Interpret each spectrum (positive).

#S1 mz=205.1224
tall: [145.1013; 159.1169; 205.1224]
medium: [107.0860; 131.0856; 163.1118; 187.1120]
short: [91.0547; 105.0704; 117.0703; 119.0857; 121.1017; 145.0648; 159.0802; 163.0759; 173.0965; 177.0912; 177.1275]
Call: Ion formula C13H17O2+; adduct and structure open. Estimated probability 1.00. Eluted at 9.4 min.
Peak formulas, by exact mass: 91.0547 C7H7+; 105.0704 C8H9+; 107.0860 C8H11+ (loss of C5H6O2); 117.0703 C9H9+ (loss of C4H8O2); 119.0857 C9H11+ (loss of C4H6O2); 121.1017 C9H13+ (loss of C4H4O2); 131.0856 C10H11+ (loss of C3H6O2); 145.0648 C10H9O+ (loss of C3H8O); 159.0802 C11H11O+ (loss of C2H6O); 159.1169 C12H15+ (loss of CH2O2); 163.0759 C10H11O2+ (loss of C3H6); 163.1118 C11H15O+ (loss of C2H2O); 173.0965 C12H13O+ (loss of CH4O); 177.0912 C11H13O2+ (loss of C2H4); 177.1275 C12H17O+ (loss of CO); 187.1120 C13H15O+ (loss of H2O); 205.1224 C13H17O2+ (precursor)

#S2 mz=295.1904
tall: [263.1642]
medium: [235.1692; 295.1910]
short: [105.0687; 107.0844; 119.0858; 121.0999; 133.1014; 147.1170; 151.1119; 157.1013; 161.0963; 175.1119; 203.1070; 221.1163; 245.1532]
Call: Ion formula C17H27O4+; adduct and structure open. Estimated probability 1.00. Eluted at 9.8 min.
Peak formulas, by exact mass: 235.1692 C15H23O2+ (loss of C2H4O2); 263.1642 C16H23O3+ (loss of CH4O); 295.1910 C17H27O4+ (precursor)

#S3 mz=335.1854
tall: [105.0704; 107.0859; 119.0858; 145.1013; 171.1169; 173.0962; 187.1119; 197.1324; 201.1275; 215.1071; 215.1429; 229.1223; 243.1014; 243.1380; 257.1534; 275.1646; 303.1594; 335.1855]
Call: Ion formula C19H27O5+; adduct and structure open. Estimated probability 1.00. Eluted at 9.6 min.
Peak formulas, by exact mass: 105.0704 C8H9+; 107.0859 C8H11+; 119.0858 C9H11+; 171.1169 C13H15+; 173.0962 C12H13O+; 187.1119 C13H15O+; 197.1324 C15H17+; 201.1275 C14H17O+; 215.1071 C14H15O2+; 215.1429 C15H19O+; 229.1223 C15H17O2+; 243.1380 C16H19O2+ (loss of C3H8O3); 257.1534 C17H21O2+ (loss of C2H6O3); 275.1646 C17H23O3+ (loss of C2H4O2); 303.1594 C18H23O4+ (loss of CH4O); 335.1855 C19H27O5+ (precursor)

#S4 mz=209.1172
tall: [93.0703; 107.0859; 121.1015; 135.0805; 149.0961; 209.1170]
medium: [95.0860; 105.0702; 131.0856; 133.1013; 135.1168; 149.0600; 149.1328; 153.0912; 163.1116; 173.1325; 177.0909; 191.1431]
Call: Ion formula C12H17O3+; adduct and structure open. Estimated probability 1.00. Eluted at 9.5 min.
Peak formulas, by exact mass: 93.0703 C7H9+; 95.0860 C7H11+; 105.0702 C8H9+; 107.0859 C8H11+; 121.1015 C9H13+ (loss of C3H4O3); 131.0856 C10H11+ (loss of C2H6O3); 133.1013 C10H13+ (loss of C2H4O3); 135.0805 C9H11O+ (loss of C3H6O2); 135.1168 C10H15+ (loss of C2H2O3); 149.0600 C9H9O2+ (loss of C3H8O); 149.0961 C10H13O+ (loss of C2H4O2); 153.0912 C9H13O2+ (loss of C3H4O); 163.1116 C11H15O+ (loss of CH2O2); 177.0909 C11H13O2+ (loss of CH4O); 209.1170 C12H17O3+ (precursor)

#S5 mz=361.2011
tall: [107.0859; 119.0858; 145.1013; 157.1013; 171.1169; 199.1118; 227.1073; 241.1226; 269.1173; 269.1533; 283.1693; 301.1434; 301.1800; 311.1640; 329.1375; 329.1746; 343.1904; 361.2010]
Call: Ion formula C21H29O5+; adduct and structure open. Estimated probability 0.99. Eluted at 9.5 min.
Peak formulas, by exact mass: 107.0859 C8H11+; 119.0858 C9H11+; 157.1013 C12H13+; 171.1169 C13H15+; 199.1118 C14H15O+; 227.1073 C15H15O2+; 241.1226 C16H17O2+; 283.1693 C19H23O2+ (loss of C2H6O3); 301.1434 C18H21O4+ (loss of C3H8O); 301.1800 C19H25O3+ (loss of C2H4O2); 329.1746 C20H25O4+ (loss of CH4O); 343.1904 C21H27O4+ (loss of H2O); 361.2010 C21H29O5+ (precursor)

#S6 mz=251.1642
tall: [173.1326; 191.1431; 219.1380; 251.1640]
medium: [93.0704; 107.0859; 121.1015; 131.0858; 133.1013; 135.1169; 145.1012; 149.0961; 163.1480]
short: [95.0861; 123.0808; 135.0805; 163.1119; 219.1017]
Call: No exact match. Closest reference: Methyl jasmonate, CCC=CCC1C(=O)CCC1CC(=O)OC ([M+H]+ 225.1485), shifted by +26.0157 (+C2H2). Likely C15H22O3, observed as [M+H]+. The scaffold is a hypothesis. Eluted at 9.8 min.
Peak formulas, by exact mass: 93.0704 C7H9+; 95.0861 C7H11+; 107.0859 C8H11+; 121.1015 C9H13+; 123.0808 C8H11O+; 131.0858 C10H11+; 133.1013 C10H13+; 135.0805 C9H11O+; 135.1169 C10H15+; 149.0961 C10H13O+; 173.1326 C13H17+ (loss of C2H6O3); 191.1431 C13H19O+ (loss of C2H4O2); 219.1380 C14H19O2+ (loss of CH4O); 251.1640 C15H23O3+ (precursor)

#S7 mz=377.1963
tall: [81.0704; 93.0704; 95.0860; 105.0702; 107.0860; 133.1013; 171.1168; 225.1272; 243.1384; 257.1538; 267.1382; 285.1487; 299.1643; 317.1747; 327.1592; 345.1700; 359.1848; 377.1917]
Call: C21H29O6+; most likely C21H28O6 as [M+H]+. No structure assigned. Likely class: Prenol lipids. Estimated probability 0.87. Eluted at 9.4 min.
Peak formulas, by exact mass: 81.0704 C6H9+; 93.0704 C7H9+; 95.0860 C7H11+; 105.0702 C8H9+; 107.0860 C8H11+; 133.1013 C10H13+; 171.1168 C13H15+; 225.1272 C16H17O+; 243.1384 C16H19O2+; 257.1538 C17H21O2+; 267.1382 C18H19O2+; 285.1487 C18H21O3+ (loss of C3H8O3); 299.1643 C19H23O3+ (loss of C2H6O3); 317.1747 C19H25O4+ (loss of C2H4O2); 327.1592 C20H23O4+ (loss of CH6O2); 345.1700 C20H25O5+ (loss of CH4O)

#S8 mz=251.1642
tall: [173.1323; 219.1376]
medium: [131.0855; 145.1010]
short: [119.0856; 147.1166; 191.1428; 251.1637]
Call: C15H23O3+; most likely C15H22O3 as [M+H]+. No structure assigned. Estimated probability 0.96. Eluted at 9.6 min.
Peak formulas, by exact mass: 131.0855 C10H11+; 173.1323 C13H17+ (loss of C2H6O3); 191.1428 C13H19O+ (loss of C2H4O2); 219.1376 C14H19O2+ (loss of CH4O); 251.1637 C15H23O3+ (precursor)
Possible structures for C15H22O3 [M+H]+ (probability): C=C1C2CCC(C)(C)C1CCC(=O)C2C(=O)OC (0.06); 3-(2-adamantyl)-2-(methoxymethyl)prop-2-enoic acid, COCC(=CC1C2CC3CC(C2)CC1C3)C(=O)O (0.04); not listed (0.90)

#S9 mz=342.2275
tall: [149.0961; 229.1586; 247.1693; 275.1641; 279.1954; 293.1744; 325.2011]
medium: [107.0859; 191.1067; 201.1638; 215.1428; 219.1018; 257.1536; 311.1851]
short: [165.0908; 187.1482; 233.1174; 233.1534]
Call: C18H32NO5+; most likely C18H28O5 as [M+NH4]+. No structure assigned. Estimated probability 0.99. Eluted at 10.0 min.
Peak formulas, by exact mass: 107.0859 C8H11+; 149.0961 C10H13O+; 165.0908 C10H13O2+; 187.1482 C14H19+; 201.1638 C15H21+; 215.1428 C15H19O+; 229.1586 C16H21O+; 233.1534 C15H21O2+; 247.1693 C16H23O2+ (loss of C2H9NO3); 257.1536 C17H21O2+ (loss of CH11NO3); 275.1641 C17H23O3+ (loss of CH9NO2); 279.1954 C17H27O3+ (loss of CH5NO2); 325.2011 C18H29O5+ (loss of NH3)

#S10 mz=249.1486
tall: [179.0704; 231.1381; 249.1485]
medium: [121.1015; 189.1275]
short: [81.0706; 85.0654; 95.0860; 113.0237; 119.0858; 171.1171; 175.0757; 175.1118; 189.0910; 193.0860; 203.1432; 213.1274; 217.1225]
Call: C15H21O3+; most likely C15H20O3 as [M+H]+. No structure assigned. Estimated probability 0.76. Eluted at 9.7 min.
Peak formulas, by exact mass: 81.0706 C6H9+; 85.0654 C5H9O+; 95.0860 C7H11+; 113.0237 C5H5O3+; 119.0858 C9H11+; 121.1015 C9H13+; 171.1171 C13H15+ (loss of C2H6O3); 175.0757 C11H11O2+ (loss of C4H10O); 175.1118 C12H15O+ (loss of C3H6O2); 179.0704 C10H11O3+ (loss of C5H10); 189.0910 C12H13O2+ (loss of C3H8O); 189.1275 C13H17O+ (loss of C2H4O2); 193.0860 C11H13O3+ (loss of C4H8); 203.1432 C14H19O+ (loss of CH2O2); 213.1274 C15H17O+ (loss of 2 H2O); 217.1225 C14H17O2+ (loss of CH4O); 231.1381 C15H19O2+ (loss of H2O); 249.1485 C15H21O3+ (precursor)

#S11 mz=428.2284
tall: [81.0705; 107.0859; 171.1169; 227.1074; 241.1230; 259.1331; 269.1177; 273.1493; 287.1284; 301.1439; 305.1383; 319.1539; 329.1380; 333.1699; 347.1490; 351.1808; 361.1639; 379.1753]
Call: C21H34NO8+; most likely C21H30O8 as [M+NH4]+. No structure assigned. Estimated probability 0.96. Eluted at 9.4 min.
Peak formulas, by exact mass: 81.0705 C6H9+; 107.0859 C8H11+; 171.1169 C13H15+; 227.1074 C15H15O2+; 301.1439 C18H21O4+; 319.1539 C18H23O5+; 333.1699 C19H25O5+ (loss of C2H9NO3); 347.1490 C19H23O6+ (loss of C2H11NO2); 351.1808 C19H27O6+ (loss of C2H7NO2); 379.1753 C20H27O7+ (loss of CH7NO)

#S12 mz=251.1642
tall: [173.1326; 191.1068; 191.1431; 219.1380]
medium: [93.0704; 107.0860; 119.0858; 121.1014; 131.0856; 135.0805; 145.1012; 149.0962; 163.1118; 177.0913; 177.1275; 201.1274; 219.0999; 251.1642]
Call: C15H23O3+; most likely C15H22O3 as [M+H]+. No structure assigned. Estimated probability 0.97. Eluted at 9.7 min.
Peak formulas, by exact mass: 93.0704 C7H9+; 107.0860 C8H11+; 119.0858 C9H11+; 121.1014 C9H13+; 131.0856 C10H11+; 135.0805 C9H11O+; 149.0962 C10H13O+; 163.1118 C11H15O+ (loss of C4H8O2); 173.1326 C13H17+ (loss of C2H6O3); 177.0913 C11H13O2+ (loss of C4H10O); 177.1275 C12H17O+ (loss of C3H6O2); 191.1068 C12H15O2+ (loss of C3H8O); 191.1431 C13H19O+ (loss of C2H4O2); 201.1274 C14H17O+ (loss of CH6O2); 219.1380 C14H19O2+ (loss of CH4O); 251.1642 C15H23O3+ (precursor)

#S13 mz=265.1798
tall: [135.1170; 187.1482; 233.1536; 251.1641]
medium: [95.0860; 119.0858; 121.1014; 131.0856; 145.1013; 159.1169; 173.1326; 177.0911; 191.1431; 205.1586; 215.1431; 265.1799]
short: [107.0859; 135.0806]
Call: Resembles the [M+H-2H2O]+ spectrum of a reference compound (COC(=O)C1=CC(O)C23OOC1CC2(C)CCC3C(C)C, m/z 261.1485); the precursor differs by +H4. That gives C16H25O3+. Likely change: four more hydrogens. Treat the relationship as a lead only. Eluted at 9.9 min.
Peak formulas, by exact mass: 95.0860 C7H11+; 107.0859 C8H11+; 119.0858 C9H11+; 121.1014 C9H13+; 131.0856 C10H11+; 135.0806 C9H11O+; 135.1170 C10H15+; 159.1169 C12H15+; 173.1326 C13H17+ (loss of C3H8O3); 177.0911 C11H13O2+ (loss of C5H12O); 187.1482 C14H19+ (loss of C2H6O3); 191.1431 C13H19O+ (loss of C3H6O2); 205.1586 C14H21O+ (loss of C2H4O2); 215.1431 C15H19O+ (loss of CH6O2); 233.1536 C15H21O2+ (loss of CH4O); 251.1641 C15H23O3+ (loss of CH2); 265.1799 C16H25O3+ (precursor)

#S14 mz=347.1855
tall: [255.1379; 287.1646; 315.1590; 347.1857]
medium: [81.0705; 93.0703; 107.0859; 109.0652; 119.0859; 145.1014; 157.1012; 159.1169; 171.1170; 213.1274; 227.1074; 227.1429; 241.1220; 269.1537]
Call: Ion formula C20H27O5+; adduct and structure open. Estimated probability 1.00. Eluted at 9.7 min.
Peak formulas, by exact mass: 81.0705 C6H9+; 93.0703 C7H9+; 107.0859 C8H11+; 109.0652 C7H9O+; 119.0859 C9H11+; 157.1012 C12H13+; 159.1169 C12H15+; 171.1170 C13H15+; 213.1274 C15H17O+; 227.1074 C15H15O2+; 227.1429 C16H19O+; 255.1379 C17H19O2+ (loss of C3H8O3); 269.1537 C18H21O2+ (loss of C2H6O3); 287.1646 C18H23O3+ (loss of C2H4O2); 315.1590 C19H23O4+ (loss of CH4O); 347.1857 C20H27O5+ (precursor)

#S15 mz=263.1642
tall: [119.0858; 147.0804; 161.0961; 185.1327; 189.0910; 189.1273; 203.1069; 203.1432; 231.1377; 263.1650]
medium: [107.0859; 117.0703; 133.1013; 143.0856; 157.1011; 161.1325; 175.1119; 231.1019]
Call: Ion formula C16H23O3+; adduct and structure open. Estimated probability 1.00. Eluted at 9.6 min.
Peak formulas, by exact mass: 107.0859 C8H11+; 117.0703 C9H9+; 119.0858 C9H11+; 133.1013 C10H13+; 143.0856 C11H11+; 147.0804 C10H11O+; 157.1011 C12H13+; 161.0961 C11H13O+; 161.1325 C12H17+; 175.1119 C12H15O+ (loss of C4H8O2); 185.1327 C14H17+ (loss of C2H6O3); 189.0910 C12H13O2+ (loss of C4H10O); 189.1273 C13H17O+ (loss of C3H6O2); 203.1069 C13H15O2+ (loss of C3H8O); 203.1432 C14H19O+ (loss of C2H4O2); 231.1377 C15H19O2+ (loss of CH4O); 263.1650 C16H23O3+ (precursor)

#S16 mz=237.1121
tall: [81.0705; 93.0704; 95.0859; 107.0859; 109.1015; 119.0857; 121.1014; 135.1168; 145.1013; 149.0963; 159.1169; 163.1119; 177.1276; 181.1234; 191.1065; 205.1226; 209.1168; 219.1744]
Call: Ion formula C13H17O4+; adduct and structure open. Estimated probability 0.99. Eluted at 10.2 min.
Peak formulas, by exact mass: 81.0705 C6H9+; 93.0704 C7H9+; 95.0859 C7H11+; 107.0859 C8H11+; 109.1015 C8H13+; 119.0857 C9H11+; 121.1014 C9H13+; 135.1168 C10H15+; 149.0963 C10H13O+ (loss of C3H4O3); 159.1169 C12H15+ (loss of CH2O4); 163.1119 C11H15O+ (loss of C2H2O3); 181.1234 C11H17O2+ (loss of C2O2); 191.1065 C12H15O2+ (loss of CH2O2); 209.1168 C12H17O3+ (loss of CO)

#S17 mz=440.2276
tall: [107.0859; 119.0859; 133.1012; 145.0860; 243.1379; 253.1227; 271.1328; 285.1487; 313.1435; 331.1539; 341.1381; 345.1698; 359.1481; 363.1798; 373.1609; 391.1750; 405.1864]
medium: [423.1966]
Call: C22H34NO8+; most likely C22H30O8 as [M+NH4]+. No structure assigned. Estimated probability 0.96. Eluted at 9.4 min.
Peak formulas, by exact mass: 107.0859 C8H11+; 119.0859 C9H11+; 133.1012 C10H13+; 243.1379 C16H19O2+; 313.1435 C19H21O4+; 331.1539 C19H23O5+; 345.1698 C20H25O5+ (loss of C2H9NO3); 391.1750 C21H27O7+ (loss of CH7NO)

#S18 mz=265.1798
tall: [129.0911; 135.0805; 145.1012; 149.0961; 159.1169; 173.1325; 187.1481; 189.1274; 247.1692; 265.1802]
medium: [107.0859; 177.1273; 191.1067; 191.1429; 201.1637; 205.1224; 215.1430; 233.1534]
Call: Ion formula C16H25O3+; adduct and structure open. Estimated probability 1.00. Eluted at 9.5 min.
Peak formulas, by exact mass: 107.0859 C8H11+; 129.0911 C7H13O2+; 135.0805 C9H11O+; 149.0961 C10H13O+; 159.1169 C12H15+; 173.1325 C13H17+ (loss of C3H8O3); 177.1273 C12H17O+ (loss of C4H8O2); 187.1481 C14H19+ (loss of C2H6O3); 189.1274 C13H17O+ (loss of C3H8O2); 191.1067 C12H15O2+ (loss of C4H10O); 191.1429 C13H19O+ (loss of C3H6O2); 201.1637 C15H21+ (loss of CH2O2 + H2O); 205.1224 C13H17O2+ (loss of C3H8O); 215.1430 C15H19O+ (loss of CH6O2); 233.1534 C15H21O2+ (loss of CH4O); 247.1692 C16H23O2+ (loss of H2O); 265.1802 C16H25O3+ (precursor)

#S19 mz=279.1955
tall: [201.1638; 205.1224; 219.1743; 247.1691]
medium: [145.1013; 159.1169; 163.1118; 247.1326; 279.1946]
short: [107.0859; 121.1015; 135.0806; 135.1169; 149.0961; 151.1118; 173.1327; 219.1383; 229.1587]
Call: Ion formula C17H27O3+; adduct and structure open. Estimated probability 1.00. Eluted at 10.2 min.
Peak formulas, by exact mass: 107.0859 C8H11+; 121.1015 C9H13+; 135.0806 C9H11O+; 135.1169 C10H15+; 149.0961 C10H13O+; 151.1118 C10H15O+; 159.1169 C12H15+; 163.1118 C11H15O+; 173.1327 C13H17+; 201.1638 C15H21+ (loss of C2H6O3); 205.1224 C13H17O2+ (loss of C4H10O); 219.1383 C14H19O2+ (loss of C3H8O); 219.1743 C15H23O+ (loss of C2H4O2); 229.1587 C16H21O+ (loss of CH6O2); 247.1691 C16H23O2+ (loss of CH4O); 279.1946 C17H27O3+ (precursor)

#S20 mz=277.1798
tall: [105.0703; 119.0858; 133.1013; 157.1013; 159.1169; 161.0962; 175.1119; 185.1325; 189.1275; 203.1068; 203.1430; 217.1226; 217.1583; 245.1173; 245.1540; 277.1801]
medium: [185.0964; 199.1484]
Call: Ion formula C17H25O3+; adduct and structure open. Estimated probability 1.00. Eluted at 9.9 min.
Peak formulas, by exact mass: 105.0703 C8H9+; 119.0858 C9H11+; 133.1013 C10H13+; 157.1013 C12H13+; 159.1169 C12H15+; 161.0962 C11H13O+; 175.1119 C12H15O+; 185.1325 C14H17+ (loss of C3H8O3); 189.1275 C13H17O+ (loss of C4H8O2); 199.1484 C15H19+ (loss of C2H6O3); 203.1068 C13H15O2+ (loss of C4H10O); 203.1430 C14H19O+ (loss of C3H6O2); 217.1226 C14H17O2+ (loss of C3H8O); 245.1540 C16H21O2+ (loss of CH4O); 277.1801 C17H25O3+ (precursor)

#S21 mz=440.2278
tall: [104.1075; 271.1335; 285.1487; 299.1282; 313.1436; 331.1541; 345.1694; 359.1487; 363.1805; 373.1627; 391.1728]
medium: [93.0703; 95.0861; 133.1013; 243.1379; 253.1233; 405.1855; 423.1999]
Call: Ion formula C22H34NO8+; adduct and structure open. Estimated probability 1.00. Eluted at 9.5 min.
Peak formulas, by exact mass: 93.0703 C7H9+; 95.0861 C7H11+; 133.1013 C10H13+; 243.1379 C16H19O2+; 313.1436 C19H21O4+; 331.1541 C19H23O5+; 363.1805 C20H27O6+ (loss of C2H7NO2)

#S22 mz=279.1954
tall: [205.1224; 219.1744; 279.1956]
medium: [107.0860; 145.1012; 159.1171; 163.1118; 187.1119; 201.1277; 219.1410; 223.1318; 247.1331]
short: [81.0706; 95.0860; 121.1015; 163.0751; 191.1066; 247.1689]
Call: Ion formula C17H27O3+; adduct and structure open. Estimated probability 1.00. Eluted at 10.1 min.
Peak formulas, by exact mass: 81.0706 C6H9+; 95.0860 C7H11+; 107.0860 C8H11+; 121.1015 C9H13+; 159.1171 C12H15+; 163.0751 C10H11O2+; 163.1118 C11H15O+; 191.1066 C12H15O2+ (loss of C5H12O); 201.1277 C14H17O+ (loss of C3H10O2); 205.1224 C13H17O2+ (loss of C4H10O); 219.1744 C15H23O+ (loss of C2H4O2); 279.1956 C17H27O3+ (precursor)

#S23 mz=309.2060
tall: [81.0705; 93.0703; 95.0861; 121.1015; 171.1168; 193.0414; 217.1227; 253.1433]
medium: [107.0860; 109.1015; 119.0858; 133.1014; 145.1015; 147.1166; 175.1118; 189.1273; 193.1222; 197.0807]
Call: Ion formula C18H29O4+; adduct and structure open. Estimated probability 0.99. Eluted at 9.9 min.
Peak formulas, by exact mass: 81.0705 C6H9+; 93.0703 C7H9+; 95.0861 C7H11+; 107.0860 C8H11+; 109.1015 C8H13+; 119.0858 C9H11+; 121.1015 C9H13+; 133.1014 C10H13+; 147.1166 C11H15+; 175.1118 C12H15O+; 189.1273 C13H17O+; 193.1222 C12H17O2+; 197.0807 C10H13O4+; 253.1433 C14H21O4+ (loss of C4H8)

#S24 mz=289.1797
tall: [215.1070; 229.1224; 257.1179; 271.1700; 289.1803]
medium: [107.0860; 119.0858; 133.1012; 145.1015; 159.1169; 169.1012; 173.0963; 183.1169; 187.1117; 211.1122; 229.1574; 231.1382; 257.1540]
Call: Ion formula C18H25O3+; adduct and structure open. Estimated probability 0.99. Eluted at 9.8 min.
Peak formulas, by exact mass: 107.0860 C8H11+; 119.0858 C9H11+; 133.1012 C10H13+; 159.1169 C12H15+; 169.1012 C13H13+; 173.0963 C12H13O+; 183.1169 C14H15+; 187.1117 C13H15O+; 211.1122 C15H15O+ (loss of C3H10O2); 215.1070 C14H15O2+ (loss of C4H10O); 229.1224 C15H17O2+ (loss of C3H8O); 231.1382 C15H19O2+ (loss of C3H6O); 257.1540 C17H21O2+ (loss of CH4O); 271.1700 C18H23O2+ (loss of H2O); 289.1803 C18H25O3+ (precursor)

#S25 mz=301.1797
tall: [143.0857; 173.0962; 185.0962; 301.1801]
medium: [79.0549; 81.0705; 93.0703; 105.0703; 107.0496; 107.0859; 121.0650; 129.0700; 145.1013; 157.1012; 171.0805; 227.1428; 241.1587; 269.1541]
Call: Ion formula C19H25O3+; adduct and structure open. Estimated probability 1.00. Eluted at 10.2 min.
Peak formulas, by exact mass: 79.0549 C6H7+; 81.0705 C6H9+; 93.0703 C7H9+; 105.0703 C8H9+; 107.0496 C7H7O+; 107.0859 C8H11+; 121.0650 C8H9O+; 129.0700 C10H9+; 143.0857 C11H11+; 157.1012 C12H13+; 171.0805 C12H11O+; 173.0962 C12H13O+; 185.0962 C13H13O+; 227.1428 C16H19O+ (loss of C3H6O2); 241.1587 C17H21O+ (loss of C2H4O2); 269.1541 C18H21O2+ (loss of CH4O); 301.1801 C19H25O3+ (precursor)

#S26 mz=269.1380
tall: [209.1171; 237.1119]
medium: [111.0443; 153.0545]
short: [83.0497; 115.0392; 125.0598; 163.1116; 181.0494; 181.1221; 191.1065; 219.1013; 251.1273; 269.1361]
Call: C14H21O5+; most likely C14H20O5 as [M+H]+. No structure assigned. Estimated probability 0.99. Eluted at 10.1 min.
Peak formulas, by exact mass: 111.0443 C6H7O2+; 115.0392 C5H7O3+; 153.0545 C8H9O3+; 181.0494 C9H9O4+ (loss of C5H12O); 181.1221 C11H17O2+ (loss of C3H4O3); 191.1065 C12H15O2+ (loss of C2H6O3); 209.1171 C12H17O3+ (loss of C2H4O2); 237.1119 C13H17O4+ (loss of CH4O); 269.1361 C14H21O5+ (precursor)
Possible structures for C14H20O5 [M+H]+ (probability): methyl 5-(4,4-dimethyl-2,6-dioxocyclohexyl)-5-oxopentanoate, COC(=O)CCCC(=O)C1C(=O)CC(C)(C)CC1=O (0.18); COC(=O)CC1CCOC(=O)C12CC(C)(C)CC2=O (0.12); COC(=O)CCC(O)=C1C(=O)CC(C)(C)C(C)C1=O (in silico) (0.04); not listed (0.66)

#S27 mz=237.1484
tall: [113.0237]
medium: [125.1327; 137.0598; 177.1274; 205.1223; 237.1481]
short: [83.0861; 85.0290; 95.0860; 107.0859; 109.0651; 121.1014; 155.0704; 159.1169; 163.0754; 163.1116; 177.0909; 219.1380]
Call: Ion formula C14H21O3+; adduct and structure open. Estimated probability 1.00. Eluted at 9.3 min.
Peak formulas, by exact mass: 83.0861 C6H11+; 85.0290 C4H5O2+; 95.0860 C7H11+; 107.0859 C8H11+; 109.0651 C7H9O+; 113.0237 C5H5O3+; 121.1014 C9H13+; 125.1327 C9H17+; 137.0598 C8H9O2+; 155.0704 C8H11O3+ (loss of C6H10); 159.1169 C12H15+ (loss of C2H6O3); 163.0754 C10H11O2+ (loss of C4H10O); 163.1116 C11H15O+ (loss of C3H6O2); 177.0909 C11H13O2+ (loss of C3H8O); 177.1274 C12H17O+ (loss of C2H4O2); 205.1223 C13H17O2+ (loss of CH4O); 219.1380 C14H19O2+ (loss of H2O); 237.1481 C14H21O3+ (precursor)

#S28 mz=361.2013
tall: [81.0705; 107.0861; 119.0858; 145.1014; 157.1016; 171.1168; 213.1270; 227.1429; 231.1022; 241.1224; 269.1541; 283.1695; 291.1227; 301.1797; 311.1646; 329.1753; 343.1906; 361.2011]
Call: Ion formula C21H29O5+; adduct and structure open. Estimated probability 1.00. Eluted at 9.8 min.
Peak formulas, by exact mass: 81.0705 C6H9+; 107.0861 C8H11+; 119.0858 C9H11+; 157.1016 C12H13+; 171.1168 C13H15+; 227.1429 C16H19O+; 231.1022 C14H15O3+; 241.1224 C16H17O2+; 269.1541 C18H21O2+ (loss of C3H8O3); 283.1695 C19H23O2+ (loss of C2H6O3); 291.1227 C16H19O5+ (loss of C5H10); 301.1797 C19H25O3+ (loss of C2H4O2); 311.1646 C20H23O3+ (loss of CH6O2); 329.1753 C20H25O4+ (loss of CH4O); 343.1906 C21H27O4+ (loss of H2O); 361.2011 C21H29O5+ (precursor)

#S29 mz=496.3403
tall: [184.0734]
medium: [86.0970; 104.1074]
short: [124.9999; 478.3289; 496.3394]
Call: LPC 16:0, C24H50NO7P, [M+H]+; lysophosphatidylcholine by its class-specific fragments. Eluted at 10.2 min.
Peak formulas, by exact mass: 86.0970 C5H12N+; 104.1074 C5H14NO+; 124.9999 C2H6O4P+; 184.0734 C5H15NO4P+; 496.3394 C24H51NO7P+ (precursor)

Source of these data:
Source given for the study: environmental samples
Instrument: Q Exactive
Preparation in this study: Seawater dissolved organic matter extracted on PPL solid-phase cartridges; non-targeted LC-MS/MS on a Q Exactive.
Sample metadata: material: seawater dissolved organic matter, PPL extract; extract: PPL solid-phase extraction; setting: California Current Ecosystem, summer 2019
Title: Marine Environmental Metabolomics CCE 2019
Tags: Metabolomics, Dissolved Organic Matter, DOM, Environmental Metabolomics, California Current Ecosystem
